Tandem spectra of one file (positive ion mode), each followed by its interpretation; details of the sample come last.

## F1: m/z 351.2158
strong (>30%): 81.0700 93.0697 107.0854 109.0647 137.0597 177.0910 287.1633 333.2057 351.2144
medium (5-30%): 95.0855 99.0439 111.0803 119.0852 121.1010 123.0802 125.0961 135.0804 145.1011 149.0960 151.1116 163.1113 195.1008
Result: The ion is C20H31O5+. tR 4.8 min.
Peaks: 81.0700 C6H9+; 93.0697 C7H9+; 95.0855 C7H11+; 99.0439 C5H7O2+; 107.0854 C8H11+; 109.0647 C7H9O+; 111.0803 C7H11O+; 119.0852 C9H11+; 121.1010 C9H13+; 123.0802 C8H11O+; 137.0597 C8H9O2+; 145.1011 C11H13+; 149.0960 C10H13O+; 151.1116 C10H15O+; 163.1113 C11H15O+; 177.0910 C11H13O2+; 195.1008 C11H15O3+; 287.1633 C18H23O3+ (C2H8O2 lost); 333.2057 C20H29O4+ (H2O lost); 351.2144 C20H31O5+ precursor

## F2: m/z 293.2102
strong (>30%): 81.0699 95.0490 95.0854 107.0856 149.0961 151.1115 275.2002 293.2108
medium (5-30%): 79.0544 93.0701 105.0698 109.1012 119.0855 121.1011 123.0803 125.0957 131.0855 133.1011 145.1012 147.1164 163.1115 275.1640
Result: The ion is C18H29O3+. tR 4.8 min.
Peaks: 79.0544 C6H7+; 81.0699 C6H9+; 93.0701 C7H9+; 95.0490 C6H7O+; 95.0854 C7H11+; 105.0698 C8H9+; 107.0856 C8H11+; 109.1012 C8H13+; 119.0855 C9H11+; 121.1011 C9H13+; 123.0803 C8H11O+; 131.0855 C10H11+; 133.1011 C10H13+; 145.1012 C11H13+; 147.1164 C11H15+; 149.0961 C10H13O+; 151.1115 C10H15O+; 163.1115 C11H15O+; 275.2002 C18H27O2+ (H2O lost); 293.2108 C18H29O3+ precursor

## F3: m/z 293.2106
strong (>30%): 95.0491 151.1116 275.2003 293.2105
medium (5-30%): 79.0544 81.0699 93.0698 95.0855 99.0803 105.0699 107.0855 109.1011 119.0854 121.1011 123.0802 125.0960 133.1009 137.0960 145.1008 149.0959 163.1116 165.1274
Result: The ion is C18H29O3+. tR 4.9 min.
Peaks: 79.0544 C6H7+; 81.0699 C6H9+; 93.0698 C7H9+; 95.0491 C6H7O+; 95.0855 C7H11+; 99.0803 C6H11O+; 105.0699 C8H9+; 107.0855 C8H11+; 109.1011 C8H13+; 119.0854 C9H11+; 121.1011 C9H13+; 123.0802 C8H11O+; 133.1009 C10H13+; 137.0960 C9H13O+; 145.1008 C11H13+; 149.0959 C10H13O+; 151.1116 C10H15O+; 163.1116 C11H15O+; 165.1274 C11H17O+; 275.2003 C18H27O2+ (H2O lost); 293.2105 C18H29O3+ precursor

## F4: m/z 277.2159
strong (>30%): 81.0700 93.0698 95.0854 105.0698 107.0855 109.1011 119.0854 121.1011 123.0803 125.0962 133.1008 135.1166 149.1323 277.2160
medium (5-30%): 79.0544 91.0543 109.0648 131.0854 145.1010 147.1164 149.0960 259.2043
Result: The ion is C18H29O2+. tR 4.8 min.
Peaks: 79.0544 C6H7+; 81.0700 C6H9+; 91.0543 C7H7+; 93.0698 C7H9+; 95.0854 C7H11+; 105.0698 C8H9+; 107.0855 C8H11+; 109.0648 C7H9O+; 109.1011 C8H13+; 119.0854 C9H11+; 121.1011 C9H13+; 123.0803 C8H11O+; 131.0854 C10H11+; 133.1008 C10H13+; 135.1166 C10H15+; 145.1010 C11H13+; 147.1164 C11H15+; 149.0960 C10H13O+; 149.1323 C11H17+; 259.2043 C18H27O+ (H2O lost); 277.2160 C18H29O2+ precursor

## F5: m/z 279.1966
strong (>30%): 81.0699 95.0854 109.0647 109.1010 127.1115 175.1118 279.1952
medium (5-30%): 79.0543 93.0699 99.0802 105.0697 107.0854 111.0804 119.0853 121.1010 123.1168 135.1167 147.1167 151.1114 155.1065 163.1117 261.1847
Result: Tentative composition C17H27O3+. tR 4.8 min.
Peaks: 79.0543 C6H7+; 81.0699 C6H9+; 93.0699 C7H9+; 95.0854 C7H11+; 99.0802 C6H11O+; 105.0697 C8H9+; 107.0854 C8H11+; 109.0647 C7H9O+; 109.1010 C8H13+; 111.0804 C7H11O+; 119.0853 C9H11+; 121.1010 C9H13+; 123.1168 C9H15+; 127.1115 C8H15O+; 135.1167 C10H15+; 147.1167 C11H15+; 151.1114 C10H15O+; 155.1065 C9H15O2+; 163.1117 C11H15O+; 175.1118 C12H15O+; 261.1847 C17H25O2+ (H2O lost); 279.1952 C17H27O3+ precursor

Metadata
Study organism: Homo sapiens
Acquired on: Q Exactive
Sample: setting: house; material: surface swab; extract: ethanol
Data set: Homechem LCMS data
